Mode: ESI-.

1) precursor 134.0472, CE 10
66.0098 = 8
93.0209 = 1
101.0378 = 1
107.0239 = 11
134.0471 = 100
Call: The ion is C5H4N5-. RT 289 s.

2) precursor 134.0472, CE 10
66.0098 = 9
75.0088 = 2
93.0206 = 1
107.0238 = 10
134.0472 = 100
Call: The ion is C5H4N5-. RT 273 s.

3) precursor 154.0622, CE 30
67.0303 = 3 "C3H3N2- loss of C3H5NO2"
72.0092 = 6 "C2H2NO2- loss of C4H6N2"
80.0382 = 4 "C4H4N2-•"
81.0459 = 6 "C4H5N2- (*Cc1cnc[nH]1)"
93.0459 = 30 "C5H5N2- loss of CH3NO2"
108.0568 = 4 "C5H6N3- loss of CH2O2"
109.0407 = 3 "C5H5N2O- loss of CH3NO"
110.0725 = 10 "C5H8N3- loss of CO2"
116.0665 = 1
118.0418 = 1 "C6H4N3- loss of 2 H2O"
136.0519 = 7 "C6H6N3O- loss of H2O"
137.0358 = 23 "C6H5N2O2- loss of NH3"
154.0624 = 100 "C6H8N3O2- precursor"
Call: histidine, C6H9N3O2, [M-H]-, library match (level 2). SMILES NC(Cc1cnc[nH]1)C(=O)O. RT 282 s.

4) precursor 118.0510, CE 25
72.0091 = 8 "C2H2NO2- loss of C2H6O"
74.0248 = 100 "C2H4NO2- glycinate"
90.0096 = 2
100.9258 = 11
118.0510 = 53 "C4H8NO3- precursor"
Call: C4H9NO3, seen as [M-H]-; assigned to threonine, CC(O)C(N)C(=O)O. RT 275 s.
Candidates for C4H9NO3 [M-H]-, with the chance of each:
  threonine, CC(O)C(N)C(=O)O (91%)
  something else (9%)

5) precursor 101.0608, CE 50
59.0140 = 17 "C2H3O2- loss of C3H6"
71.0618 = 7
73.0295 = 9 "C3H5O2- loss of C2H4"
101.0609 = 100 "C5H9O2- precursor"
Call: Ion C5H9O2-, likely [M-H]- of C5H10O2; structure open. RT 285 s.
Candidates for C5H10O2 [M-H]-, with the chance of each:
  Ethyl propionate, CCOC(=O)CC (16%)
  2-methylbutanoate, CCC(C)C(=O)O (6%)
  2-methylcyclobutane-1,1-diol, CC1CCC1(O)O (5%)
  Butyl formate, CCCCOC=O (4%)
  something else (69%)

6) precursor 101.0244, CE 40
59.0140 = 82 "C2H3O2- loss of C2H2O"
73.0300 = 80 "C3H5O2- loss of CO"
80.0786 = 57
101.0245 = 100 "C4H5O3- precursor"
Call: The ion is C4H5O3-. RT 280 s.

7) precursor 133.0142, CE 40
71.0141 = 97 "C3H3O2- loss of CH2O3"
72.9931 = 22 "C2HO3- loss of C2H4O2"
115.0037 = 100 "C4H3O4- loss of H2O"
115.9208 = 38
122.0681 = 20
133.0146 = 94 "C4H5O5- precursor"
Call: The ion is C4H5O5-. RT 277 s.

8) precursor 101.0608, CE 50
59.0140 = 14 "C2H3O2- loss of C3H6"
73.0297 = 13 "C3H5O2- loss of C2H4"
83.9313 = 11
101.0609 = 100 "C5H9O2- precursor"
Call: Ion C5H9O2-, likely [M-H]- of C5H10O2; structure open. RT 279 s.
Candidates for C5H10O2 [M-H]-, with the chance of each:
  2-methylbutanoate, CCC(C)C(=O)O (34%)
  Pivalic acid, CC(C)(C)C(=O)O (9%)
  Ethyl propionate, CCOC(=O)CC (6%)
  something else (51%)

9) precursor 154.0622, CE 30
70.0298 = 3
81.0459 = 1
83.0614 = 10 "C4H7N2- loss of C2HNO2"
87.0563 = 100 "C3H7N2O- loss of C3HNO"
93.0459 = 6 "C5H5N2- loss of CH3NO2"
101.0722 = 2
110.0726 = 2
113.0719 = 5
136.0518 = 2
136.0882 = 1
137.0362 = 4 "C6H5N2O2- loss of NH3"
137.0727 = 1
154.0628 = 22 "C6H8N3O2- precursor"
Call: The ion is C6H8N3O2-. Likely class: Carboxylic acids and derivatives. RT 287 s.

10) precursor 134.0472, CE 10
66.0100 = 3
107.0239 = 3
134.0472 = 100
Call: The ion is C5H4N5-. RT 284 s.

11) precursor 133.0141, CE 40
71.0139 = 53 "C3H3O2- loss of CH2O3"
100.9342 = 36
115.0041 = 100 "C4H3O4- loss of H2O"
115.9212 = 89
133.0148 = 86 "C4H5O5- precursor"
Call: The ion is C4H5O5-. RT 287 s.

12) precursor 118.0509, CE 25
72.0092 = 7 "C2H2NO2- loss of C2H6O"
74.0248 = 100 "C2H4NO2- loss of C2H4O"
90.0096 = 8
100.9259 = 25
118.0510 = 51 "C4H8NO3- precursor"
Call: Ion C4H8NO3-, likely [M-H]- of C4H9NO3; structure open. RT 285 s.
Candidates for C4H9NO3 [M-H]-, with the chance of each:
  threonine, CC(O)C(N)C(=O)O (8%)
  O-methylserine, COCC(N)C(=O)O (5%)
  something else (87%)

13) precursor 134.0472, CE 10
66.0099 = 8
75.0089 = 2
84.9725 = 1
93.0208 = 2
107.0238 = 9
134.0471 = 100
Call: The ion is C5H4N5-. RT 279 s.

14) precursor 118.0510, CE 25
72.0092 = 6 "C2H2NO2- loss of C2H6O"
74.0247 = 100 "C2H4NO2- glycinate"
90.0100 = 2
100.9259 = 14
118.0508 = 49 "C4H8NO3- precursor"
Call: C4H9NO3, seen as [M-H]-; assigned to threonine, CC(O)C(N)C(=O)O. RT 280 s.
Candidates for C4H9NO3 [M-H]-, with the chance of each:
  threonine, CC(O)C(N)C(=O)O (91%)
  something else (9%)

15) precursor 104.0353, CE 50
72.0092 = 7 "C2H2NO2- loss of CH4O"
74.0248 = 100 "C2H4NO2- glycinate"
104.0356 = 44 "C3H6NO3- precursor"
Call: C3H7NO3, seen as [M-H]-; assigned to SERINE, NC(CO)C(=O)O. RT 292 s.
Candidates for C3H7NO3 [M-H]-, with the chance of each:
  SERINE, NC(CO)C(=O)O (91%)
  something else (9%)

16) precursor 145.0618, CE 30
58.0299 = 7
66.0101 = 6
72.0715 = 3
73.0811 = 3
74.0250 = 10 "C2H4NO2- loss of C3H5NO"
82.0301 = 4
84.0458 = 13 "C4H6NO- loss of CH3NO2"
100.9262 = 9
100.9546 = 5
101.0617 = 3
101.0724 = 12 "C4H9N2O- loss of CO2"
109.0409 = 31 "C5H5N2O- loss of 2 H2O"
125.0359 = 4
127.0512 = 74 "C5H7N2O2- loss of H2O"
128.0354 = 18 "C5H6NO3- loss of NH3"
145.0622 = 100 "C5H9N2O3- precursor"
Call: Glutamine, C5H10N2O3, [M-H]-, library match (level 2). SMILES NC(=O)CCC(N)C(=O)O The isomer Ala-gly (CC(N)C(=O)NCC(=O)O) fits about as well. RT 285 s.

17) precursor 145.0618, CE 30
58.0299 = 4
66.0098 = 1
67.0301 = 2
74.0248 = 10 "C2H4NO2- loss of C3H5NO"
82.0300 = 3
84.0455 = 12 "C4H6NO- loss of CH3NO2"
86.0248 = 2
99.0567 = 2
100.9259 = 1
100.9544 = 7
101.0721 = 10 "C4H9N2O- loss of CO2"
104.9492 = 1
109.0408 = 33 "C5H5N2O- loss of 2 H2O"
125.0357 = 2
127.0514 = 79 "C5H7N2O2- loss of H2O"
128.0354 = 23 "C5H6NO3- loss of NH3"
145.0620 = 100 "C5H9N2O3- precursor"
Call: Level 2: Glutamine | C5H10N2O3 | [M-H]- | NC(=O)CCC(N)C(=O)O Ambiguous: Ala-gly (CC(N)C(=O)NCC(=O)O) fits too. RT 280 s.

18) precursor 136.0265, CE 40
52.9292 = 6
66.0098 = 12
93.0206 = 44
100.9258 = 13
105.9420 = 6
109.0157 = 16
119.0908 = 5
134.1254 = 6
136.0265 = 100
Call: Ion C4H2N5O-, likely [M-H]- of C4H3N5O; structure open. RT 289 s.

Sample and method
Mass spectrometer: Thermo Orbitrap Exploris 120
Preparation in this study: Cells extracted with cold 80% methanol, sonicated, dried under nitrogen and reconstituted. HILIC ( Atlantis Premier BEH Z-HILIC) on Orbitrap Exploris 120, negative ESI, m/z 70-1050, MS2 HCD.
Run type: pooled QC
Sample: material: Colon; chromatography: HILIC; Atlantis Premier BEH Z-HILIC Column (2.1 × 100 mm, 1.7 μm)
Dataset: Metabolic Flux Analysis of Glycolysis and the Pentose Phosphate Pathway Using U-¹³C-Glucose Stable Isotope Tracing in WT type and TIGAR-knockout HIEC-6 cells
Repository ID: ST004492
